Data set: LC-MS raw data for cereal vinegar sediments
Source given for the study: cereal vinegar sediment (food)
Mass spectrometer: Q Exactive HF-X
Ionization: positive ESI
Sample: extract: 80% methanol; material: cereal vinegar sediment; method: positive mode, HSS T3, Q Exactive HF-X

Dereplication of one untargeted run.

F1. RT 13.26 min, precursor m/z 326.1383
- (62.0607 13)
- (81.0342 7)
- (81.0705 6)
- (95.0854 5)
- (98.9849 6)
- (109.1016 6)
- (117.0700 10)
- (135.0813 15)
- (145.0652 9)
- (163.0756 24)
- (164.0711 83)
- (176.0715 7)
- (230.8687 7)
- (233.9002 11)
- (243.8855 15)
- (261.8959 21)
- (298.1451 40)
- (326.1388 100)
Tentative composition C19H20NO4+.
Assigned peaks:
62.0607 = C2H8NO+
81.0342 = C5H5O+
81.0705 = C6H9+
95.0854 = C7H11+
109.1016 = C8H13+
117.0700 = C9H9+
135.0813 = C9H11O+
145.0652 = C10H9O+
163.0756 = C10H11O2+
164.0711 = C9H10NO2+
176.0715 = C10H10NO2+
298.1451 = C18H20NO3+ (loss of CO)
326.1388 = precursor

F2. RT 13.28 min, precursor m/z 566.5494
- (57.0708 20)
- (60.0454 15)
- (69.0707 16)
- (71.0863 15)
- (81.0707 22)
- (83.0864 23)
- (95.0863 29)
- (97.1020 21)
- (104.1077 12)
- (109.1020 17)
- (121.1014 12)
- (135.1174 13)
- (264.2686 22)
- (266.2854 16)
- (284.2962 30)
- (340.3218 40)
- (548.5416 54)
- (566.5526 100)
Level 3: Cer 18:1;O2/18:0 | C36H71NO3 | [M+H]+. Double-bond positions are not determined.
Assigned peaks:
57.0708 = C4H9+
60.0454 = C2H6NO+
69.0707 = C5H9+
71.0863 = C5H11+
81.0707 = C6H9+
83.0864 = C6H11+
95.0863 = C7H11+
97.1020 = C7H13+
109.1020 = C8H13+
121.1014 = C9H13+
135.1174 = C10H15+
266.2854 = C18H36N+
284.2962 = C18H38NO+
340.3218 = C21H42NO2+
548.5416 = C36H70NO2+ (loss of H2O)
566.5526 = precursor

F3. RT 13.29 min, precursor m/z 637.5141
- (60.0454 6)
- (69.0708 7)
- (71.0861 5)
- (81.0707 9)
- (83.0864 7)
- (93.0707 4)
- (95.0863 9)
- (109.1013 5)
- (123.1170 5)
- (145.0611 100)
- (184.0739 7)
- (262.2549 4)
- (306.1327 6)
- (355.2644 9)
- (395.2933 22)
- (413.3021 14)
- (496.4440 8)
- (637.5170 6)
Composition C37H69N2O6+; not identified further. This ion alone may not settle the call.
Assigned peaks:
60.0454 = C2H6NO+
69.0708 = C5H9+
71.0861 = C5H11+
81.0707 = C6H9+
83.0864 = C6H11+
93.0707 = C7H9+
95.0863 = C7H11+
109.1013 = C8H13+
123.1170 = C9H15+
145.0611 = C5H9N2O3+
262.2549 = C18H32N+
395.2933 = C22H39N2O4+
413.3021 = C22H41N2O5+
637.5170 = precursor

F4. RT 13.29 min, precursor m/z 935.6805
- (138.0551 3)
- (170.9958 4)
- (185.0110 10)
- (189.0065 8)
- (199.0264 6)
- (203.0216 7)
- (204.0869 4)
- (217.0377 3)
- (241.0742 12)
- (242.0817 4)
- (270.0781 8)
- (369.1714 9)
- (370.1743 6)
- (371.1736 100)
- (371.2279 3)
No annotation.

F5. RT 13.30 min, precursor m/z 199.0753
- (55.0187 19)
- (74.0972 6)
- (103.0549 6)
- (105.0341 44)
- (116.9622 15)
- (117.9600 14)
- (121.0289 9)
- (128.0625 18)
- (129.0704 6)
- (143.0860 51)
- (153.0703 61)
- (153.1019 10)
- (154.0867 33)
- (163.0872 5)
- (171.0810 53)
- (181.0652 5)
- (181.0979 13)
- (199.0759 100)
Composition C13H11O2+; not identified further.
Assigned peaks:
55.0187 = C3H3O+
103.0549 = C8H7+ (loss of C5H4O2)
105.0341 = C7H5O+ (loss of C6H6O)
121.0289 = C7H5O2+ (loss of C6H6)
128.0625 = C10H8+•
129.0704 = C10H9+ (loss of C3H2O2)
143.0860 = C11H11+ (loss of C2O2)
153.0703 = C12H9+ (loss of CH2O2)
171.0810 = C12H11O+ (loss of CO)
181.0652 = C13H9O+ (loss of H2O)
199.0759 = precursor

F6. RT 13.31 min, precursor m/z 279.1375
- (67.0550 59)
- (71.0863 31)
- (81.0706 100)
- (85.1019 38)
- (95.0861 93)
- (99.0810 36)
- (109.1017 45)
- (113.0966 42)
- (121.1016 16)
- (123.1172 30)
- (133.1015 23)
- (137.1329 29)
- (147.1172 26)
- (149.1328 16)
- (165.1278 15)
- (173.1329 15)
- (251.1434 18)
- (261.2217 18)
Composition C19H19O2+; not identified further.
Assigned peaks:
67.0550 = C5H7+
71.0863 = C5H11+
81.0706 = C6H9+
95.0861 = C7H11+
99.0810 = C6H11O+
109.1017 = C8H13+
113.0966 = C7H13O+
121.1016 = C9H13+
133.1015 = C10H13+
147.1172 = C11H15+
251.1434 = C18H19O+ (loss of CO)

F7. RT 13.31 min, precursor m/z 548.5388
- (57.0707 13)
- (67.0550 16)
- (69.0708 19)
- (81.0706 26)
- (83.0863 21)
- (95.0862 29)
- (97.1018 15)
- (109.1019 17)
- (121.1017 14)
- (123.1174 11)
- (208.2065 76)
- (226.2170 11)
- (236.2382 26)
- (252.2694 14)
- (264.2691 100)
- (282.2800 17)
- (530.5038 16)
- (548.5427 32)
The ion is best explained as C36H70NO2+. Co-elutes with F2, which gives this ion as a fragment: possibly formed in the source.
Assigned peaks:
57.0707 = C4H9+
67.0550 = C5H7+
69.0708 = C5H9+
81.0706 = C6H9+
83.0863 = C6H11+
95.0862 = C7H11+
97.1018 = C7H13+
109.1019 = C8H13+
121.1017 = C9H13+
123.1174 = C9H15+
208.2065 = C14H26N+
226.2170 = C14H28NO+
236.2382 = C16H30N+
252.2694 = C17H34N+
264.2691 = C18H34N+
282.2800 = C18H36NO+
548.5427 = precursor

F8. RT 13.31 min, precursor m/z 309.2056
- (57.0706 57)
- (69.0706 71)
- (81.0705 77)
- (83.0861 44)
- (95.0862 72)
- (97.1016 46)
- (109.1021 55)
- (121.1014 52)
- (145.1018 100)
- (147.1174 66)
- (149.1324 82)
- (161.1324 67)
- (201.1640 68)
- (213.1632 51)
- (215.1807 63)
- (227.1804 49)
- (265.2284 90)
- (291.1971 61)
Composition C18H29O4+; not identified further. This ion alone may not settle the call.
Assigned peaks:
57.0706 = C4H9+
69.0706 = C5H9+
81.0705 = C6H9+
83.0861 = C6H11+
95.0862 = C7H11+
97.1016 = C7H13+
109.1021 = C8H13+
121.1014 = C9H13+
145.1018 = C11H13+
147.1174 = C11H15+
149.1324 = C11H17+
161.1324 = C12H17+
201.1640 = C15H21+
215.1807 = C16H23+ (loss of C2H6O4)
227.1804 = C17H23+ (loss of CH6O4)
291.1971 = C18H27O3+ (loss of H2O)

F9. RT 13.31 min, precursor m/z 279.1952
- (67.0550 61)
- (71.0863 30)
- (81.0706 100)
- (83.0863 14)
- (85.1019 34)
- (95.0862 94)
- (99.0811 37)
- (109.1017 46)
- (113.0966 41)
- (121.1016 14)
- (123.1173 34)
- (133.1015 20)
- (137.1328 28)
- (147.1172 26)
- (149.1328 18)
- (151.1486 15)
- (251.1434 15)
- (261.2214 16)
Composition C17H27O3+; not identified further.
Assigned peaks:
67.0550 = C5H7+
71.0863 = C5H11+
81.0706 = C6H9+
83.0863 = C6H11+
85.1019 = C6H13+
95.0862 = C7H11+
99.0811 = C6H11O+
109.1017 = C8H13+
113.0966 = C7H13O+
121.1016 = C9H13+
123.1173 = C9H15+
133.1015 = C10H13+
137.1328 = C10H17+
147.1172 = C11H15+
149.1328 = C11H17+
151.1486 = C11H19+

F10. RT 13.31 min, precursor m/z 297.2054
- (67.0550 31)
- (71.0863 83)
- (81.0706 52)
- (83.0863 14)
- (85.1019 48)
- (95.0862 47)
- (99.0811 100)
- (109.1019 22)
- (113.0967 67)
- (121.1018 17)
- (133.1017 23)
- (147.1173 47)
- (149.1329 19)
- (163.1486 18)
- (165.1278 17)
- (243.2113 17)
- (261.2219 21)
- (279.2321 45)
Tentative composition C17H29O4+.
Assigned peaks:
67.0550 = C5H7+
71.0863 = C5H11+
81.0706 = C6H9+
83.0863 = C6H11+
85.1019 = C6H13+
95.0862 = C7H11+
99.0811 = C6H11O+
109.1019 = C8H13+
113.0967 = C7H13O+
121.1018 = C9H13+
133.1017 = C10H13+
147.1173 = C11H15+
149.1329 = C11H17+
163.1486 = C12H19+
165.1278 = C11H17O+

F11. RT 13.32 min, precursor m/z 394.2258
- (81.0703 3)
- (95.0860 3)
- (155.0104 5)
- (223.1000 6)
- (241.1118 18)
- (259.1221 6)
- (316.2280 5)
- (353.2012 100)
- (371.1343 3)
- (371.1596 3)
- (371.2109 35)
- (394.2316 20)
Unassigned.

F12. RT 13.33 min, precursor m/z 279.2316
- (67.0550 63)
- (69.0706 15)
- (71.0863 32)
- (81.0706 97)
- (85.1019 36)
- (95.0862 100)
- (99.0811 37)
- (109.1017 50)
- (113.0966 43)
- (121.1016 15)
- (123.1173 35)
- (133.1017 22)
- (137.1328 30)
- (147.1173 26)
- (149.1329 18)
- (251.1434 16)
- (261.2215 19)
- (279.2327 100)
Composition C18H31O2+; not identified further. Likely class: Fatty Acyls.
Assigned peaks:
67.0550 = C5H7+
69.0706 = C5H9+
71.0863 = C5H11+
81.0706 = C6H9+
85.1019 = C6H13+
95.0862 = C7H11+
99.0811 = C6H11O+
109.1017 = C8H13+
113.0966 = C7H13O+
121.1016 = C9H13+
123.1173 = C9H15+
133.1017 = C10H13+
137.1328 = C10H17+
147.1173 = C11H15+
149.1329 = C11H17+
261.2215 = C18H29O+ (loss of H2O)
279.2327 = precursor

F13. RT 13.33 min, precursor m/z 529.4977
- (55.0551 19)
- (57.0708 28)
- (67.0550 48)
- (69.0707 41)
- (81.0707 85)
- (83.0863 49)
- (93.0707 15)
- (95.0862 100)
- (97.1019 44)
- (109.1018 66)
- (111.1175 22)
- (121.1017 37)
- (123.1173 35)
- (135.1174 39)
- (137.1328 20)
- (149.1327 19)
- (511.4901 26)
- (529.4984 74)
Composition C36H65O2+; not identified further. Likely class: Fatty Acyls.
Assigned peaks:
55.0551 = C4H7+
57.0708 = C4H9+
67.0550 = C5H7+
69.0707 = C5H9+
81.0707 = C6H9+
83.0863 = C6H11+
93.0707 = C7H9+
95.0862 = C7H11+
97.1019 = C7H13+
109.1018 = C8H13+
111.1175 = C8H15+
121.1017 = C9H13+
123.1173 = C9H15+
135.1174 = C10H15+
137.1328 = C10H17+
149.1327 = C11H17+
511.4901 = C36H63O+ (loss of H2O)
529.4984 = precursor

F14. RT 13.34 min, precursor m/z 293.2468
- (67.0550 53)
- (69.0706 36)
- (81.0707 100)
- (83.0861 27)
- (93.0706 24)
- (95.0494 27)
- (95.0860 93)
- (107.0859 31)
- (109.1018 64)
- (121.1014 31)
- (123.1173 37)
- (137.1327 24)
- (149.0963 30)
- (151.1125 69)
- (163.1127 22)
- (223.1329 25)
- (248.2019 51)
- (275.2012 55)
Composition C19H33O2+; not identified further.
Assigned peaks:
67.0550 = C5H7+
69.0706 = C5H9+
81.0707 = C6H9+
83.0861 = C6H11+
93.0706 = C7H9+
95.0494 = C6H7O+
95.0860 = C7H11+
107.0859 = C8H11+
109.1018 = C8H13+
121.1014 = C9H13+
123.1173 = C9H15+
137.1327 = C10H17+
149.0963 = C10H13O+
151.1125 = C10H15O+
163.1127 = C11H15O+

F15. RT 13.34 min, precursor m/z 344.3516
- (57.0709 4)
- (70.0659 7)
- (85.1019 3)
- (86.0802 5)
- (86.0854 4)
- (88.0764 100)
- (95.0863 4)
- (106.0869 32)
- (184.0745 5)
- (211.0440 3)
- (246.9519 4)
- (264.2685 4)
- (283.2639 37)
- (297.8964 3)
Composition C21H46NO2+; not identified further.
Assigned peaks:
57.0709 = C4H9+
95.0863 = C7H11+

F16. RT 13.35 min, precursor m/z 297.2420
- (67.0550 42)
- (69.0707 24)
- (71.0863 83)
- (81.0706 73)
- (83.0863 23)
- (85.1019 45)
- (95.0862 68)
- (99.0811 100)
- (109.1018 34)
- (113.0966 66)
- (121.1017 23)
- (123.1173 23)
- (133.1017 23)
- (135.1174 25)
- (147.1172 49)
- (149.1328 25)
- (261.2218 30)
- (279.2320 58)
Composition C18H33O3+; not identified further.
Assigned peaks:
67.0550 = C5H7+
69.0707 = C5H9+
71.0863 = C5H11+
81.0706 = C6H9+
83.0863 = C6H11+
85.1019 = C6H13+
95.0862 = C7H11+
99.0811 = C6H11O+
109.1018 = C8H13+
113.0966 = C7H13O+
121.1017 = C9H13+
123.1173 = C9H15+
133.1017 = C10H13+
135.1174 = C10H15+
147.1172 = C11H15+
149.1328 = C11H17+
261.2218 = C18H29O+ (loss of 2 H2O)

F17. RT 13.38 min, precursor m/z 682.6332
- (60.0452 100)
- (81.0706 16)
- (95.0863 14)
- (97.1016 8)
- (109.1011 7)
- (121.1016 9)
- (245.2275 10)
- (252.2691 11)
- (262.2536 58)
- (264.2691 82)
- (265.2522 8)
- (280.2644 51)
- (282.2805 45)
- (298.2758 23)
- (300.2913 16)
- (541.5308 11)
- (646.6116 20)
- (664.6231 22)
Ion C42H84NO5+, likely [M+H]+ of C42H83NO5; structure open.
Assigned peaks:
60.0452 = C2H6NO+
81.0706 = C6H9+
95.0863 = C7H11+
97.1016 = C7H13+
109.1011 = C8H13+
121.1016 = C9H13+
245.2275 = C18H29+
252.2691 = C17H34N+
262.2536 = C18H32N+
264.2691 = C18H34N+
280.2644 = C18H34NO+
282.2805 = C18H36NO+
298.2758 = C18H36NO2+
300.2913 = C18H38NO2+

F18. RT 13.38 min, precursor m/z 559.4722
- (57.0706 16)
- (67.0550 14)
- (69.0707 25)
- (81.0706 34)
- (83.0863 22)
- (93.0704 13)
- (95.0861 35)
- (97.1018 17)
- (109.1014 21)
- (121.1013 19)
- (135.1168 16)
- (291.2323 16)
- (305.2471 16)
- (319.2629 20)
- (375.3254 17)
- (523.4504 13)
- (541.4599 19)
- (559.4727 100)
Composition C36H63O4+; not identified further.
Assigned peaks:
57.0706 = C4H9+
67.0550 = C5H7+
69.0707 = C5H9+
81.0706 = C6H9+
83.0863 = C6H11+
93.0704 = C7H9+
95.0861 = C7H11+
97.1018 = C7H13+
109.1014 = C8H13+
121.1013 = C9H13+
135.1168 = C10H15+
291.2323 = C19H31O2+
559.4727 = precursor

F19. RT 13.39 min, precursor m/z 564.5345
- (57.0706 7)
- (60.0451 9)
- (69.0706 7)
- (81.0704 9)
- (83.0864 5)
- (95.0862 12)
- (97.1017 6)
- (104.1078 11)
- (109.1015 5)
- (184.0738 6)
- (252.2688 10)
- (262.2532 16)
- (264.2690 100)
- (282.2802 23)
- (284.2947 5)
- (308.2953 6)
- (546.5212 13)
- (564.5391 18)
Level 3: Cer 18:1;O2/18:1 | C36H69NO3 | [M+H]+.
Assigned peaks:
57.0706 = C4H9+
60.0451 = C2H6NO+
69.0706 = C5H9+
81.0704 = C6H9+
83.0864 = C6H11+
95.0862 = C7H11+
97.1017 = C7H13+
109.1015 = C8H13+
252.2688 = C17H34N+
262.2532 = C18H32N+
264.2690 = C18H34N+
282.2802 = C18H36NO+
308.2953 = C20H38NO+
564.5391 = precursor

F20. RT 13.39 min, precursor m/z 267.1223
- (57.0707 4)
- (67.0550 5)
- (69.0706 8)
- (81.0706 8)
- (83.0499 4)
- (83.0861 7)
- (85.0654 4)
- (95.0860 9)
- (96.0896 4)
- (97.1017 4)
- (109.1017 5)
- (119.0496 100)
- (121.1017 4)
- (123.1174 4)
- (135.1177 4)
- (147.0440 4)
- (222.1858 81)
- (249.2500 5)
Ion C14H19O5+, likely [M+H]+ of C14H18O5; structure open.
Assigned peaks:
67.0550 = C5H7+
69.0706 = C5H9+
81.0706 = C6H9+
83.0499 = C5H7O+
83.0861 = C6H11+
95.0860 = C7H11+
109.1017 = C8H13+
119.0496 = C8H7O+
121.1017 = C9H13+
147.0440 = C9H7O2+

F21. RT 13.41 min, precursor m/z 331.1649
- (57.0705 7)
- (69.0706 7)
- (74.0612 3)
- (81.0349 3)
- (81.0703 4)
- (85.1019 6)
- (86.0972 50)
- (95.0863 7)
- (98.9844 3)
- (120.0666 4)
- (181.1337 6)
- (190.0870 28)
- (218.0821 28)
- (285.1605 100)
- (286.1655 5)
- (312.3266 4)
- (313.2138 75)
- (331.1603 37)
Composition C18H23N2O4+; not identified further.
Assigned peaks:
57.0705 = C4H9+
69.0706 = C5H9+
81.0703 = C6H9+
85.1019 = C6H13+
86.0972 = C5H12N+
95.0863 = C7H11+
181.1337 = C10H17N2O+
190.0870 = C11H12NO2+
218.0821 = C12H12NO3+
285.1605 = C17H21N2O2+ (loss of CH2O2)

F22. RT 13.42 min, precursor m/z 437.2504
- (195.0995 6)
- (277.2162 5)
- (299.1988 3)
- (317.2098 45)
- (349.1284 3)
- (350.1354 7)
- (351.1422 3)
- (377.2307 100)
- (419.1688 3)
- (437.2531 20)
Ion C22H38NaO7+, likely [M+Na]+ of C22H38O7; structure open.
Assigned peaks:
195.0995 = C9H16NaO3+
317.2098 = C18H30NaO3+
377.2307 = C20H34NaO5+ (loss of C2H4O2)
437.2531 = precursor

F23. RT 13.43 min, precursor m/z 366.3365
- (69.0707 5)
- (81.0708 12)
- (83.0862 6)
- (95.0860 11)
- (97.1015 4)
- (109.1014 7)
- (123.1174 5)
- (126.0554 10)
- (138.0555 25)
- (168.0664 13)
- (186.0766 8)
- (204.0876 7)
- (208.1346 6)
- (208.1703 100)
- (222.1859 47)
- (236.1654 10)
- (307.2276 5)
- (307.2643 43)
Composition C23H44NO2+; not identified further.
Assigned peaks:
69.0707 = C5H9+
81.0708 = C6H9+
83.0862 = C6H11+
95.0860 = C7H11+
97.1015 = C7H13+
109.1014 = C8H13+
123.1174 = C9H15+
126.0554 = C6H8NO2+
208.1703 = C13H22NO+
222.1859 = C14H24NO+
307.2643 = C20H35O2+ (loss of C3H9N)

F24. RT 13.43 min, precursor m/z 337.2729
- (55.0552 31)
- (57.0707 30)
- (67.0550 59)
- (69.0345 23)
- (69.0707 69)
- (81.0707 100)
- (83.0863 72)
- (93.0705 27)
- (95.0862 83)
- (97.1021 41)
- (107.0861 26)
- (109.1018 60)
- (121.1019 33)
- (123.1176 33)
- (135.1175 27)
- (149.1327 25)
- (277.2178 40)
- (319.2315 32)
Composition C21H37O3+; not identified further. Possibly formed in the source.
Assigned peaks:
55.0552 = C4H7+
57.0707 = C4H9+
67.0550 = C5H7+
69.0345 = C4H5O+
69.0707 = C5H9+
81.0707 = C6H9+
83.0863 = C6H11+
93.0705 = C7H9+
95.0862 = C7H11+
97.1021 = C7H13+
107.0861 = C8H11+
109.1018 = C8H13+
121.1019 = C9H13+
123.1176 = C9H15+
135.1175 = C10H15+
149.1327 = C11H17+
277.2178 = C18H29O2+ (loss of C3H8O)

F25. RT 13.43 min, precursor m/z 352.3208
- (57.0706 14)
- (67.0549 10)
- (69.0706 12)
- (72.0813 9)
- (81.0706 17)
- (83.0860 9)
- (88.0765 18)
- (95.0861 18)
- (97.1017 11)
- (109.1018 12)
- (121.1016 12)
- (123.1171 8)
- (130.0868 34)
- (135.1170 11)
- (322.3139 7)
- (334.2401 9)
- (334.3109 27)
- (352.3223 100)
Composition C22H42NO2+; not identified further.
Assigned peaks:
57.0706 = C4H9+
67.0549 = C5H7+
69.0706 = C5H9+
72.0813 = C4H10N+
81.0706 = C6H9+
83.0860 = C6H11+
88.0765 = C4H10NO+
95.0861 = C7H11+
97.1017 = C7H13+
109.1018 = C8H13+
121.1016 = C9H13+
123.1171 = C9H15+
130.0868 = C6H12NO2+
135.1170 = C10H15+
334.3109 = C22H40NO+ (loss of H2O)
352.3223 = precursor

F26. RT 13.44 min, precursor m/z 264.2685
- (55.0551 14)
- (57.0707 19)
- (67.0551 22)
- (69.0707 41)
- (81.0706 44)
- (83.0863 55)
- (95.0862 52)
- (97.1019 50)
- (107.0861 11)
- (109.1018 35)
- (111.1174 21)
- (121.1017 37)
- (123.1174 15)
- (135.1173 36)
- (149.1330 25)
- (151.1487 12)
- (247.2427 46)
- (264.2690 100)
Composition C18H34N+; not identified further. Possibly formed in the source.
Assigned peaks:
55.0551 = C4H7+
57.0707 = C4H9+
67.0551 = C5H7+
69.0707 = C5H9+
81.0706 = C6H9+
83.0863 = C6H11+
95.0862 = C7H11+
97.1019 = C7H13+
107.0861 = C8H11+
109.1018 = C8H13+
111.1174 = C8H15+
121.1017 = C9H13+
123.1174 = C9H15+
135.1173 = C10H15+
149.1330 = C11H17+
151.1487 = C11H19+
247.2427 = C18H31+ (loss of NH3)
264.2690 = precursor

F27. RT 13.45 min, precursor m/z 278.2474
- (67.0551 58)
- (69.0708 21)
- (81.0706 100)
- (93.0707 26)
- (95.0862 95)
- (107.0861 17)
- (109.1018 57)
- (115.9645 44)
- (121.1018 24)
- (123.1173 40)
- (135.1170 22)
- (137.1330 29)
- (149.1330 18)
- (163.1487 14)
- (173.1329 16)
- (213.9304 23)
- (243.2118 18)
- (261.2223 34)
Composition C18H32NO+; not identified further.
Assigned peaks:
67.0551 = C5H7+
69.0708 = C5H9+
81.0706 = C6H9+
93.0707 = C7H9+
95.0862 = C7H11+
107.0861 = C8H11+
109.1018 = C8H13+
121.1018 = C9H13+
123.1173 = C9H15+
135.1170 = C10H15+
137.1330 = C10H17+
149.1330 = C11H17+
163.1487 = C12H19+
243.2118 = C18H27+ (loss of H2O + NH3)
261.2223 = C18H29O+ (loss of NH3)

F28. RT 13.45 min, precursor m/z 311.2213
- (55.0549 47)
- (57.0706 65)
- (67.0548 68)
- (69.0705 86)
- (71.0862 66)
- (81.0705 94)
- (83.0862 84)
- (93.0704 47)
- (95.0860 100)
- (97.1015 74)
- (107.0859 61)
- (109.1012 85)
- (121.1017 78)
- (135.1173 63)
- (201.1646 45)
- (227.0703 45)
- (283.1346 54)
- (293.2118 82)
Composition C18H31O4+; not identified further.
Assigned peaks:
55.0549 = C4H7+
57.0706 = C4H9+
67.0548 = C5H7+
69.0705 = C5H9+
71.0862 = C5H11+
81.0705 = C6H9+
83.0862 = C6H11+
93.0704 = C7H9+
95.0860 = C7H11+
97.1015 = C7H13+
107.0859 = C8H11+
109.1012 = C8H13+
121.1017 = C9H13+
135.1173 = C10H15+
201.1646 = C15H21+
293.2118 = C18H29O3+ (loss of H2O)

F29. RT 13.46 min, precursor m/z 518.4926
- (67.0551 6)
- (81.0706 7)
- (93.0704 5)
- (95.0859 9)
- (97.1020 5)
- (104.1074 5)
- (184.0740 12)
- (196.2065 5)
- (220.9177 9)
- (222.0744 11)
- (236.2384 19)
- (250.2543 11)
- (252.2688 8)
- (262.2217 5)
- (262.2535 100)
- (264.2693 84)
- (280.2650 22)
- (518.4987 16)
Composition C34H64NO2+; not identified further. Likely class: Sphingolipids.
Assigned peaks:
67.0551 = C5H7+
81.0706 = C6H9+
93.0704 = C7H9+
95.0859 = C7H11+
97.1020 = C7H13+
104.1074 = C5H14NO+
196.2065 = C13H26N+
236.2384 = C16H30N+
250.2543 = C17H32N+
252.2688 = C17H34N+
262.2535 = C18H32N+
264.2693 = C18H34N+
280.2650 = C18H34NO+
518.4987 = precursor
